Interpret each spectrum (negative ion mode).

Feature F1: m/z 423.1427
423.1371 : 48.6; 395.1882 : 15.4; 379.1937 : 64.7; 379.1520 : 46.7 "C21H24NaO5- (loss of CO2)"; 361.1410 : 31.4; 351.1593 : 38.8; 335.2031 : 19.2; 307.1706 : 27.5; 273.1133 : 15.6 "C16H17O4-"; 272.1055 : 42.2 "C16H16O4-•"; 231.0274 : 25.1 "C10H8NaO5-"; 217.0483 : 32.4 "C10H10NaO4-"; 195.0661 : 14.7 "C10H11O4-"; 177.0557 : 100.0 "C10H9O3-"; 176.0480 : 13.2 "C10H8O3-•"; 161.0971 : 27.8 "C11H13O-"; 133.0659 : 13.2 "C9H9O-"; 59.0136 : 13.2 "C2H3O2-"
Result: Composition C22H24NaO7-; not identified further. This ion alone may not settle the call.

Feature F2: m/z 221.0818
221.0816 : 100.0 "C12H13O4- precursor"; 203.0711 : 37.2 "C12H11O3- (loss of H2O)"; 177.0918 : 44.0 "C11H13O2- (loss of CO2)"; 121.0293 : 31.2 "C7H5O2-"; 71.0500 : 13.7 "C4H7O-"
Result: C12H13O4-; most likely C12H14O4 as [M-H]-. No structure assigned.

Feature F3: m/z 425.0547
425.0549 : 100.0 "C18H17O10S- precursor"; 345.0978 : 27.9 "C18H17O7- (loss of SO3)"; 313.0717 : 18.0 "C17H13O6-"; 181.0503 : 97.0 "C9H9O4-"
Result: C18H17O10S-; most likely C18H18O10S as [M-H]-. No structure assigned.
Chance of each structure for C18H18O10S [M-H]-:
  COC(=O)c1cc(OS(=O)(=O)O)cc(OC)c1C(=O)c1c(O)cc(C)cc1OC, p=0.13
  none of these, p=0.87

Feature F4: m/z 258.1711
258.1711 : 45.6 "C13H24NO4- precursor"; 130.0510 : 80.3 "C5H8NO3-"; 116.0354 : 38.6 "C4H6NO3-"; 74.0246 : 100.0 "C2H4NO2-"
Result: C13H24NO4-; most likely C13H25NO4 as [M-H]-. No structure assigned.
Chance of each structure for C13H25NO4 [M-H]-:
  3-hydroxyundecanoyl glycine, CCCCCCCCC(O)CC(=O)NCC(=O)O (in silico), p=0.11
  none of these, p=0.89

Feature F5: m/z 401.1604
401.1604 : 100.0 "C22H25O7- precursor"; 397.1654 : 4.0; 358.1739 : 5.4; 357.1707 : 19.2 "C21H25O5- (loss of CO2)"; 285.1131 : 15.2 "C17H17O4-"; 196.0695 : 5.0; 195.0661 : 40.9 "C10H11O4-"; 151.0763 : 4.4 "C9H11O2-"
Result: Composition C22H25O7-; not identified further.

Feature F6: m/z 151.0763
151.0765 : 100.0 "C9H11O2- precursor"; 136.0530 : 17.2 "C8H8O2-•"; 133.0659 : 44.6 "C9H9O- (loss of H2O)"; 122.0374 : 60.6 "C7H6O2-•"; 109.0660 : 38.3 "C7H9O- (loss of C2H2O)"; 95.0503 : 13.5 "C6H7O- (loss of C3H4O)"
Result: Composition C9H11O2-; not identified further.

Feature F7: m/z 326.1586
326.1580 : 22.0 "C14H25NNaO6- precursor"; 258.1712 : 100.0 "C13H24NO4- (loss of CHNaO2)"; 130.0511 : 54.3 "C5H8NO3-"; 74.0247 : 43.0 "C2H4NO2-"
Result: C14H25NNaO6-; most likely C13H25NO4 as [M-H+HCOONa]-. No structure assigned. Likely class: Carboxylic acids and derivatives. This ion alone may not settle the call.

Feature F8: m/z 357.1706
357.1707 : 47.0 "C21H25O5- precursor"; 285.1131 : 37.1 "C17H17O4- (loss of C4H8O)"; 196.0695 : 12.2; 195.0661 : 100.0 "C10H11O4-"
Result: Composition C21H25O5-; not identified further. Possibly formed in the source.
